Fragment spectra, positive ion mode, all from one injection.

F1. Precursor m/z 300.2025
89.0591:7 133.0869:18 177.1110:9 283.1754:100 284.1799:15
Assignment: C12H26O7, seen as [M+NH4]+; assigned to Hexaethylene glycol, OCCOCCOCCOCCOCCOCCO. Class: Organooxygen compounds. Confidence 0.96. Retention time: 125 s.
Fragment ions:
283.1754 C12H27O7+
133.0869 C6H13O3+ (piece *CCOCCOCCO)
89.0591 C4H9O2+ (piece *CCOCCO)
Candidates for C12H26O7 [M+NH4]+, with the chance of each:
Hexaethylene glycol, OCCOCCOCCOCCOCCOCCO, p=0.96
other, p=0.04

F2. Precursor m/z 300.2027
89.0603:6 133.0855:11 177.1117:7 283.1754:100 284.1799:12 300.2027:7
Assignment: C12H26O7, seen as [M+NH4]+; assigned to Hexaethylene glycol, OCCOCCOCCOCCOCCOCCO. Confidence 0.96. Retention time: 127 s.
Fragment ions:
300.2027 C12H30NO7+ precursor
283.1754 C12H27O7+
133.0855 C6H13O3+ (piece *CCOCCOCCO)
89.0603 C4H9O2+ (piece *CCOCCO)
Candidates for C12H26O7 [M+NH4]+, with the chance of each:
Hexaethylene glycol, OCCOCCOCCOCCOCCOCCO, p=0.96
other, p=0.04

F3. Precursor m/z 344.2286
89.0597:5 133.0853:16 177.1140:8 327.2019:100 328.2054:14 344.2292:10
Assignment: C14H30O8, seen as [M+NH4]+; assigned to heptaethylene glycol, OCCOCCOCCOCCOCCOCCOCCO. Confidence 0.97. Retention time: 136 s.
Fragment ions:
344.2292 C14H34NO8+ precursor
327.2019 C14H31O8+
177.1140 C8H17O4+ (piece *CCOCCOCCOCCO)
133.0853 C6H13O3+ (piece *CCOCCOCCO)
89.0597 C4H9O2+ (piece *CCOCCO)
Candidates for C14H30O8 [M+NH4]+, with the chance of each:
heptaethylene glycol, OCCOCCOCCOCCOCCOCCOCCO, p=0.97
other, p=0.03

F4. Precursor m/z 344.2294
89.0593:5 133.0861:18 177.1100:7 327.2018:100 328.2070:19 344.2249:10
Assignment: C14H30O8, seen as [M+NH4]+; assigned to heptaethylene glycol, OCCOCCOCCOCCOCCOCCOCCO. Confidence 0.96. Retention time: 140 s.
Fragment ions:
344.2249 C14H34NO8+ precursor
327.2018 C14H31O8+
133.0861 C6H13O3+ (piece *CCOCCOCCO)
89.0593 C4H9O2+ (piece *CCOCCO)
Candidates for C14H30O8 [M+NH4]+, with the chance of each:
heptaethylene glycol, OCCOCCOCCOCCOCCOCCOCCO, p=0.96
other, p=0.04

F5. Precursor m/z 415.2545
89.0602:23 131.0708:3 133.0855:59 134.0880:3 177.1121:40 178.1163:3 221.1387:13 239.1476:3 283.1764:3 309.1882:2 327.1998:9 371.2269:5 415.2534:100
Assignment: [M+H]+, C18H38O10, OCCOCCOCCOCCOCCOCCOCCOCCOCCO, Nonaethylene glycol [level 2]. (Organic oxygen compounds / Organooxygen compounds). Retention time: 154 s.
Fragment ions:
415.2534 C18H39O10+ precursor
371.2269 C16H35O9+
327.1998 C14H31O8+ (piece *OCCOCCOCCOCCOCCOCCOCCO)
309.1882 C14H29O7+ (piece *CCOCCOCCOCCOCCOCCOCCO)
283.1764 C12H27O7+ (piece *OCCOCCOCCOCCOCCOCCO)
239.1476 C10H23O6+ (piece *OCCOCCOCCOCCOCCO)
221.1387 C10H21O5+ (piece *CCOCCOCCOCCOCCO)
177.1121 C8H17O4+ (piece *CCOCCOCCOCCO)
133.0855 C6H13O3+ (piece *CCOCCOCCO)
131.0708 C6H11O3+
89.0602 C4H9O2+ (piece *CCOCCO)

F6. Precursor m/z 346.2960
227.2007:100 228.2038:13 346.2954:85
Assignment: The ion is C19H40NO4+. Confidence 0.95. Retention time: 294 s.
Fragment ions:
346.2954 C19H40NO4+ precursor
227.2007 C14H27O2+

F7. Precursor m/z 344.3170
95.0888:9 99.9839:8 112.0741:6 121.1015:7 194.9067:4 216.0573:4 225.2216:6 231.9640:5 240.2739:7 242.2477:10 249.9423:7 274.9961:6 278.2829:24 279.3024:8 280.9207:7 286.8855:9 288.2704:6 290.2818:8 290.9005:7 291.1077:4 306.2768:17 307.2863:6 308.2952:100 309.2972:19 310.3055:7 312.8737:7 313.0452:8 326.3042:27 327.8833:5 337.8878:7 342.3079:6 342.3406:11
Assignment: The ion is C20H42NO3+. Confidence 0.98. Retention time: 322 s.
Fragment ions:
326.3042 C20H40NO2+
308.2952 C20H38NO+
290.2818 C20H36N+
278.2829 C19H36N+
242.2477 C15H32NO+
225.2216 C15H29O+
121.1015 C9H13+
112.0741 C6H10NO+

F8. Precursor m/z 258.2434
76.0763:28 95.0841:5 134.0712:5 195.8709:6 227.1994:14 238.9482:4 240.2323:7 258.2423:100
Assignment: Likely formula C15H31NO2 ([M+H]+, ion C15H32NO2+). Confidence 0.73. Retention time: 341 s.
Fragment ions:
258.2423 C15H32NO2+ precursor
240.2323 C15H30NO+
227.1994 C14H27O2+
95.0841 C7H11+
76.0763 C3H10NO+
Candidates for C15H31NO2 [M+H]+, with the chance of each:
Lauric isopropanolamide, CCCCCCCCCCCC(=O)NCC(C)O, p=0.18
other, p=0.82

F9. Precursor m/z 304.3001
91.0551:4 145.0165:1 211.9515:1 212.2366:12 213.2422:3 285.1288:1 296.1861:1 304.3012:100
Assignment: Benzododecinium, CCCCCCCCCCCC[N+](C)(C)Cc1ccccc1 or a close isomer (C21H38N, [M]+). Class: Benzene and substituted derivatives. Confidence 0.96. Retention time: 344 s.
Fragment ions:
304.3012 C21H38N+ precursor
212.2366 C14H30N+
91.0551 C7H7+
Candidates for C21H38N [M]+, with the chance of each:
Benzododecinium, CCCCCCCCCCCC[N+](C)(C)Cc1ccccc1, p=0.96
other, p=0.04

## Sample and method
Organism: Homo sapiens
MS platform: maXis
Sample: clinical group: healthy; method: C18 reverse phase, ESI positive, maXis; material: facial skin swab; extract: ethanol-water 1:1
Title: Shiseido skin samples
